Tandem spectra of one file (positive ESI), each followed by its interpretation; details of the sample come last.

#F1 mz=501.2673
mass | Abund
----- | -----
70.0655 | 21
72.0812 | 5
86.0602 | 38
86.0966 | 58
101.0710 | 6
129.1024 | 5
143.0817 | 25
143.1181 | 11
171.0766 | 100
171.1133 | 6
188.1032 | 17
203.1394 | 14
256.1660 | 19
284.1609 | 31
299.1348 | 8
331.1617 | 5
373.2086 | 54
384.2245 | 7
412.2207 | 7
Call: C21H37N6O8+; most likely C21H36N6O8 as [M+H]+. No structure assigned. Likely class: Carboxylic acids and derivatives. (p = 0.93). Observed at 1.9 min.
Assigned peaks: 70.0655 C4H8N+; 72.0812 C4H10N+; 86.0602 C4H8NO+; 86.0966 C5H12N+; 101.0710 C4H9N2O+; 129.1024 C6H13N2O+; 143.0817 C6H11N2O2+; 143.1181 C7H15N2O+; 171.0766 C7H11N2O3+; 171.1133 C8H15N2O2+; 188.1032 C7H14N3O3+; 203.1394 C9H19N2O3+; 256.1660 C12H22N3O3+; 284.1609 C13H22N3O4+; 299.1348 C12H19N4O5+; 331.1617 C13H23N4O6+ (loss of C8H14N2O2); 373.2086 C16H29N4O6+ (loss of C5H8N2O2); 384.2245 C17H30N5O5+ (loss of C4H7NO3)
Structure candidates for C21H36N6O8 [M+H]+, most likely first: CCC(C)C(NC(=O)CNC(=O)C1CC(O)CN1C(=O)C(C)NC(=O)CN)C(=O)NC(C)C(=O)O (in silico), p=11%; none of these, p=89%

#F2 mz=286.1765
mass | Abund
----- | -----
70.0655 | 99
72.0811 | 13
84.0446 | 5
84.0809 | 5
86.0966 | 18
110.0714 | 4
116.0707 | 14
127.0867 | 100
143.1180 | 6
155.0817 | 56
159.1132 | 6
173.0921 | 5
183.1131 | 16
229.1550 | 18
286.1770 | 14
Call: C13H24N3O4+; most likely C13H23N3O4 as [M+H]+. No structure assigned. (p = 0.98). Observed at 1.9 min.
Assigned peaks: 70.0655 C4H8N+; 72.0811 C4H10N+; 84.0446 C4H6NO+; 84.0809 C5H10N+; 86.0966 C5H12N+; 110.0714 C5H8N3+ (loss of C8H16O4); 116.0707 C5H10NO2+ (loss of C8H14N2O2); 127.0867 C6H11N2O+ (loss of C7H13NO3); 143.1180 C7H15N2O+ (loss of C6H9NO3); 155.0817 C7H11N2O2+ (loss of C6H13NO2); 159.1132 C7H15N2O2+ (loss of C6H9NO2); 173.0921 C7H13N2O3+ (loss of C6H11NO); 183.1131 C9H15N2O2+ (loss of C4H9NO2); 229.1550 C11H21N2O3+ (loss of C2H3NO); 286.1770 precursor
Structure candidates for C13H23N3O4 [M+H]+, most likely first: Gly-Pro-Ile, CCC(C)C(NC(=O)C1CCCN1C(=O)CN)C(=O)O, p=16%; Gly-Pro-Leu, CC(C)CC(NC(=O)C1CCCN1C(=O)CN)C(=O)O, p=10%; none of these, p=74%

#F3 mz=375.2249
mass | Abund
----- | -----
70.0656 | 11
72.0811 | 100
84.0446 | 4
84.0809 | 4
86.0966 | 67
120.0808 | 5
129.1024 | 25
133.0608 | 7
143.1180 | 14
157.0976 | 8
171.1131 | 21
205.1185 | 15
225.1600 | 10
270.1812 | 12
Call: Composition C16H31N4O6+; not identified further. (p = 0.90). Observed at 1.9 min.
Assigned peaks: 70.0656 C4H8N+; 72.0811 C4H10N+; 84.0446 C4H6NO+; 84.0809 C5H10N+; 86.0966 C5H12N+; 120.0808 C8H10N+; 129.1024 C6H13N2O+; 133.0608 C4H9N2O3+; 143.1180 C7H15N2O+; 157.0976 C7H13N2O2+; 171.1131 C8H15N2O2+; 205.1185 C8H17N2O4+ (loss of C8H14N2O2); 225.1600 C12H21N2O2+ (loss of C4H10N2O4); 270.1812 C13H24N3O3+ (loss of C3H7NO3)

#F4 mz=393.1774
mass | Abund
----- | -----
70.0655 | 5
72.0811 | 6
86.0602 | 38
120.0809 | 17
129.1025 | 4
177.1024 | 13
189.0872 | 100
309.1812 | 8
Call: C18H25N4O6+; most likely C18H24N4O6 as [M+H]+. No structure assigned. Likely class: Carboxylic acids and derivatives. (p = 0.98). Observed at 2.0 min.
Assigned peaks: 70.0655 C4H8N+; 72.0811 C4H10N+; 86.0602 C4H8NO+; 120.0809 C8H10N+; 129.1025 C6H13N2O+; 177.1024 C10H13N2O+; 189.0872 C7H13N2O4+; 309.1812 C16H25N2O4+ (loss of C2N2O2)
Structure candidates for C18H24N4O6 [M+H]+, most likely first: NC(Cc1ccccc1)C(=O)NCC(=O)N1CC(O)CC1C(=O)NCC(=O)O (in silico), p=19%; NCC(=O)NC(Cc1ccccc1)C(=O)N1CC(O)CC1C(=O)NCC(=O)O (in silico), p=3%; none of these, p=78%

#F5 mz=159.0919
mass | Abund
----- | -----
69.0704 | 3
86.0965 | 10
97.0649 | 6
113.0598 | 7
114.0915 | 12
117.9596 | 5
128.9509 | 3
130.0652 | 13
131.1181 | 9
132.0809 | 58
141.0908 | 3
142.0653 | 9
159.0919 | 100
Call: Composition C10H11N2+; not identified further. (p = 0.98). Observed at 2.0 min.
Assigned peaks: 130.0652 C9H8N+ (loss of CH3N); 132.0809 C9H10N+ (loss of HCN); 142.0653 C10H8N+ (loss of NH3); 159.0919 precursor

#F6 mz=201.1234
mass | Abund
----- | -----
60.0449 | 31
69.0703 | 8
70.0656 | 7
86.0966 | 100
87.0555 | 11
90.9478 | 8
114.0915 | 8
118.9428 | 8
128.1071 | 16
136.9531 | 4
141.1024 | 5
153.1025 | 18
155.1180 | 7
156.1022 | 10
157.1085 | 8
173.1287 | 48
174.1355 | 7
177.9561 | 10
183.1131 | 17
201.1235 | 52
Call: Composition C9H17N2O3+; not identified further. Likely class: Carboxylic acids and derivatives. Possibly formed in the source. (p = 1.00). Observed at 2.0 min.
Assigned peaks: 60.0449 C2H6NO+ (loss of C7H11NO2); 69.0703 C5H9+ (loss of C4H8N2O3); 70.0656 C4H8N+ (loss of C5H9NO3); 86.0966 C5H12N+ (loss of C4H5NO3); 87.0555 C3H7N2O+ (loss of C6H10O2); 114.0915 C6H12NO+ (loss of C3H5NO2); 128.1071 C7H14NO+ (loss of C2H3NO2); 141.1024 C7H13N2O+ (loss of C2H4O2); 153.1025 C8H13N2O+ (loss of CH4O2); 155.1180 C8H15N2O+ (loss of CH2O2); 156.1022 C8H14NO2+ (loss of CH3NO); 173.1287 C8H17N2O2+ (loss of CO); 183.1131 C9H15N2O2+ (loss of H2O); 201.1235 precursor

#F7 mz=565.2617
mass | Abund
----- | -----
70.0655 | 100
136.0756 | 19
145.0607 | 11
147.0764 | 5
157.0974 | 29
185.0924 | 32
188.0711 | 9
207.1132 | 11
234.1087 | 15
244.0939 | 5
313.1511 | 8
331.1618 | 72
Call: C25H37N6O9+; most likely C25H36N6O9 as [M+H]+. No structure assigned. Likely class: Polypeptides. (p = 1.00). Observed at 2.0 min.
Assigned peaks: 70.0655 C4H8N+; 136.0756 C8H10NO+; 145.0607 C5H9N2O3+; 147.0764 C5H11N2O3+; 157.0974 C7H13N2O2+; 185.0924 C8H13N2O3+; 188.0711 C11H10NO2+; 207.1132 C11H15N2O2+; 234.1087 C8H16N3O5+; 244.0939 C9H14N3O5+; 313.1511 C13H21N4O5+; 331.1618 C13H23N4O6+
Structure candidates for C25H36N6O9 [M+H]+, most likely first: CC(N)C(=O)NC(Cc1ccc(O)cc1)C(=O)N1CCCC1C(=O)NC(CO)C(=O)NCC(=O)NC(C)C(=O)O (in silico), p=17%; none of these, p=83%

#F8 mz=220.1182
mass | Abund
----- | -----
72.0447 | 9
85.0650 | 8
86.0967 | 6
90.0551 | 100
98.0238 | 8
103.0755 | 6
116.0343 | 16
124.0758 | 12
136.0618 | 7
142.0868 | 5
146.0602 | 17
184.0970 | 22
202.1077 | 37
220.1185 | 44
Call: Neutral formula C9H17NO5 ([M+H]+); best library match pantothenic acid, SMILES CC(C)(CO)C(O)C(=O)NCCC(=O)O. Class: Organooxygen compounds. Observed at 2.0 min.
Assigned peaks: 72.0447 C3H6NO+ (loss of C6H12O4); 85.0650 C5H9O+ (loss of C4H9NO4); 86.0967 C5H12N+ (loss of C4H6O5); 90.0551 C3H8NO2+ (loss of C6H10O3); 98.0238 C4H4NO2+ (loss of C5H14O3); 103.0755 C5H11O2+ (piece *C(O)C(C)(C)CO); 116.0343 C4H6NO3+ (piece *C(=O)NCCC(=O)O); 124.0758 C7H10NO+ (loss of C2H8O4); 142.0868 C7H12NO2+ (loss of C2H6O3); 184.0970 C9H14NO3+ (loss of 2 H2O); 202.1077 C9H16NO4+ (loss of H2O); 220.1185 precursor

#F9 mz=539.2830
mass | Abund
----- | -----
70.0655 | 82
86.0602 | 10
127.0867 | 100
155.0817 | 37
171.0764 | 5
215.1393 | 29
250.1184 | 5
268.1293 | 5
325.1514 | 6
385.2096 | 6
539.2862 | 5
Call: C24H39N6O8+; most likely C24H38N6O8 as [M+H]+. No structure assigned. Likely class: Polypeptides. (p = 0.99). Observed at 2.0 min.
Assigned peaks: 70.0655 C4H8N+; 86.0602 C4H8NO+; 127.0867 C6H11N2O+; 155.0817 C7H11N2O2+; 171.0764 C7H11N2O3+; 215.1393 C10H19N2O3+; 250.1184 C12H16N3O3+; 268.1293 C12H18N3O4+; 325.1514 C14H21N4O5+; 385.2096 C17H29N4O6+ (loss of C7H10N2O2); 539.2862 precursor
Structure candidates for C24H38N6O8 [M+H]+, most likely first: CC(C)C(NC(=O)C1CCCN1C(=O)CNC(=O)C1CC(O)CN1C(=O)C1CCCN1C(=O)CN)C(=O)O (in silico), p=15%; none of these, p=85%

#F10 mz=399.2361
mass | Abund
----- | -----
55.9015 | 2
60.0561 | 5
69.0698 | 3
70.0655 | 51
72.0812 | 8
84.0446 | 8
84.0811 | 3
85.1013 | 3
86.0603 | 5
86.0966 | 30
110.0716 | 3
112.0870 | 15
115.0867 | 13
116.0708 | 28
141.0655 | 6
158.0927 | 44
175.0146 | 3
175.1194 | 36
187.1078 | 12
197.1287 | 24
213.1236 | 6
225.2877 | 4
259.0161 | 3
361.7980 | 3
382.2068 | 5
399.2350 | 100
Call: C17H30N6O5, [M+H]+: Pyroglutamylisoleucylarginine or an isomer (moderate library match). CCC(C)C(NC(=O)C1CCC(=O)N1)C(=O)NC(CCCN=C(N)N)C(=O)O. Observed at 2.0 min.
Assigned peaks: 69.0698 C5H9+; 70.0655 C4H8N+; 72.0812 C4H10N+; 84.0446 C4H6NO+; 84.0811 C5H10N+; 86.0966 C5H12N+; 110.0716 C5H8N3+; 112.0870 C5H10N3+; 115.0867 C5H11N2O+; 116.0708 C5H10NO2+; 141.0655 C6H9N2O2+; 158.0927 C6H12N3O2+; 175.1194 C6H15N4O2+; 197.1287 C10H17N2O2+; 399.2350 precursor

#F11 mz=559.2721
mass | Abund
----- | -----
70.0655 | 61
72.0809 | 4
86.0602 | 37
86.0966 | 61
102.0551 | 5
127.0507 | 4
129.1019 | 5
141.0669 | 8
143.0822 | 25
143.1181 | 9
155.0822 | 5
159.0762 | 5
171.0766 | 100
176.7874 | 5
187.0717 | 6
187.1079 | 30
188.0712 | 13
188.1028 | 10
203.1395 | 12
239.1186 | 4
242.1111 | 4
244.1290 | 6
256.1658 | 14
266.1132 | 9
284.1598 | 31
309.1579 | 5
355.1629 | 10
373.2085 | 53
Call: C23H39N6O10+; most likely C23H38N6O10 as [M+H]+. No structure assigned. Likely class: Carboxylic acids and derivatives. (p = 0.91). Observed at 2.0 min.
Assigned peaks: 70.0655 C4H8N+; 72.0809 C4H10N+; 86.0602 C4H8NO+; 86.0966 C5H12N+; 102.0551 C4H8NO2+; 127.0507 C5H7N2O2+; 129.1019 C6H13N2O+; 141.0669 C6H9N2O2+; 143.0822 C6H11N2O2+; 143.1181 C7H15N2O+; 155.0822 C7H11N2O2+; 159.0762 C6H11N2O3+; 171.0766 C7H11N2O3+; 187.0717 C7H11N2O4+; 187.1079 C8H15N2O3+; 188.0712 C11H10NO2+; 188.1028 C7H14N3O3+; 203.1395 C9H19N2O3+; 239.1186 C15H15N2O+; 244.1290 C10H18N3O4+; 256.1658 C12H22N3O3+; 266.1132 C12H16N3O4+; 284.1598 C13H22N3O4+

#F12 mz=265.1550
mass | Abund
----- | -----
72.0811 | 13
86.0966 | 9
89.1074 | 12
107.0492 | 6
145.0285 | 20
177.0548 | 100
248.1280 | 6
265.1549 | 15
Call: [M+H]+, C14H20N2O3, COc1cc(C=CC(=O)NCCCCN)ccc1O, Feruloylputrescine [level 2]. Compound class: Cinnamic acids and derivatives. Observed at 2.1 min.
Assigned peaks: 72.0811 C4H10N+ (piece *CCCCN); 89.1074 C4H13N2+ (piece *NCCCCN); 145.0285 C9H5O2+ (loss of C5H16N2O); 177.0548 C10H9O3+ feruloyl acylium; 248.1280 C14H18NO3+ (loss of NH3); 265.1549 precursor

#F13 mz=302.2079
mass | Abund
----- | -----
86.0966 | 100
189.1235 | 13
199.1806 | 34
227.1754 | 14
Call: C14H28N3O4+; most likely C14H27N3O4 as [M+H]+. No structure assigned. (p = 0.95). Observed at 2.1 min.
Assigned peaks: 86.0966 C5H12N+; 189.1235 C8H17N2O3+ (loss of C6H11NO); 199.1806 C11H23N2O+ (loss of C3H5NO3); 227.1754 C12H23N2O2+ (loss of C2H5NO2)

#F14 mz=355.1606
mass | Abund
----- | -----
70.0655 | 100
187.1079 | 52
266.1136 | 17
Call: C15H23N4O6+; most likely C15H22N4O6 as [M+H]+. No structure assigned. Likely class: Polypeptides. (p = 0.98). Observed at 2.1 min.
Assigned peaks: 70.0655 C4H8N+; 187.1079 C8H15N2O3+ (loss of C7H8N2O3); 266.1136 C12H16N3O4+ (loss of C3H7NO2)
Structure candidates for C15H22N4O6 [M+H]+, most likely first: CC(NC(=O)C1CCCN1C(=O)CNC(=O)C1CCC(=O)N1)C(=O)O (in silico), p=21%; none of these, p=79%

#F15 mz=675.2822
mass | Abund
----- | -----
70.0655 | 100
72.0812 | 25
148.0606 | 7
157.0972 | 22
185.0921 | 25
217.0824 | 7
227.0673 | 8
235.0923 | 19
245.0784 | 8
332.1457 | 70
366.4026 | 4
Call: C27H43N6O14+; most likely C27H42N6O14 as [M+H]+. No structure assigned. (p = 0.91). Observed at 2.1 min.
Assigned peaks: 70.0655 C4H8N+; 72.0812 C4H10N+; 148.0606 C5H10NO4+; 157.0972 C7H13N2O2+; 185.0921 C8H13N2O3+; 217.0824 C8H13N2O5+; 235.0923 C8H15N2O6+; 245.0784 C10H9N6O2+; 332.1457 C13H22N3O7+
Structure candidates for C27H42N6O14 [M+H]+, most likely first: CC(C)C(NC(=O)C(CC(=O)O)NC(=O)C(N)CCC(=O)O)C(=O)N1CCCC1C(=O)NC(CO)C(=O)NC(CCC(=O)O)C(=O)O (in silico), p=10%; none of these, p=90%

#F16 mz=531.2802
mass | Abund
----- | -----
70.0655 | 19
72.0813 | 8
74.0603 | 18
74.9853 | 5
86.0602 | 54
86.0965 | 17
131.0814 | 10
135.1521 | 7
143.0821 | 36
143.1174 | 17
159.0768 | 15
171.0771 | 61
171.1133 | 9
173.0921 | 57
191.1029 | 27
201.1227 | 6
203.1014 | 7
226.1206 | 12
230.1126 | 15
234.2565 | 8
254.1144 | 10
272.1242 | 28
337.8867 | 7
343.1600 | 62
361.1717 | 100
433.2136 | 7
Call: C22H39N6O9+; most likely C22H38N6O9 as [M+H]+. No structure assigned. Likely class: Carboxylic acids and derivatives. (p = 0.96). Observed at 2.2 min.
Assigned peaks: 70.0655 C4H8N+; 72.0813 C4H10N+; 74.0603 C3H8NO+; 86.0602 C4H8NO+; 86.0965 C5H12N+; 131.0814 C5H11N2O2+; 143.0821 C6H11N2O2+; 143.1174 C7H15N2O+; 159.0768 C6H11N2O3+; 171.0771 C7H11N2O3+; 171.1133 C8H15N2O2+; 173.0921 C7H13N2O3+; 191.1029 C7H15N2O4+; 201.1227 C9H17N2O3+; 230.1126 C7H14N6O3+•; 254.1144 C11H16N3O4+; 272.1242 C11H18N3O5+; 361.1717 C14H25N4O7+ (loss of C8H14N2O2)

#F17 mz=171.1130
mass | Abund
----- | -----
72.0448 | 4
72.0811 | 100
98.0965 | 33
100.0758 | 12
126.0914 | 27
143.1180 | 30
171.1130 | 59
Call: Composition C8H15N2O2+; not identified further. (p = 1.00). Observed at 2.2 min.
Assigned peaks: 72.0448 C3H6NO+ (loss of C5H9NO); 72.0811 C4H10N+ (loss of C4H5NO2); 98.0965 C6H12N+ (loss of C2H3NO2); 100.0758 C5H10NO+ (loss of C3H5NO); 126.0914 C7H12NO+ (loss of CH3NO); 143.1180 C7H15N2O+ (loss of CO); 171.1130 precursor

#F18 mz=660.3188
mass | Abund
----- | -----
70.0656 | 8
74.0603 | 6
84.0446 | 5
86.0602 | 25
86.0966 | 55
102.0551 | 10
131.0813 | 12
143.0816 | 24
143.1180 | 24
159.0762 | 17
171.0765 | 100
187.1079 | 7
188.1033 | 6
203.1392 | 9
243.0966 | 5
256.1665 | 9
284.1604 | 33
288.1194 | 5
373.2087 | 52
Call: C27H46N7O12+; most likely C27H45N7O12 as [M+H]+. No structure assigned. (p = 0.99). Observed at 2.3 min.
Assigned peaks: 70.0656 C4H8N+; 74.0603 C3H8NO+; 84.0446 C4H6NO+; 86.0602 C4H8NO+; 86.0966 C5H12N+; 102.0551 C4H8NO2+; 131.0813 C5H11N2O2+; 143.0816 C6H11N2O2+; 143.1180 C7H15N2O+; 159.0762 C6H11N2O3+; 171.0765 C7H11N2O3+; 187.1079 C8H15N2O3+; 188.1033 C7H14N3O3+; 203.1392 C9H19N2O3+; 256.1665 C12H22N3O3+; 284.1604 C13H22N3O4+; 288.1194 C11H18N3O6+

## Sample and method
Source given for the study: 818|Bacteroides thetaiotaomicron
MS platform: Q Exactive
Medium: PSB
Method: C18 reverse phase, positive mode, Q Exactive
Extract: C18 SPE, methanol-water (1:1)
Time: 72 h
Treatment: Tomato extract
Title: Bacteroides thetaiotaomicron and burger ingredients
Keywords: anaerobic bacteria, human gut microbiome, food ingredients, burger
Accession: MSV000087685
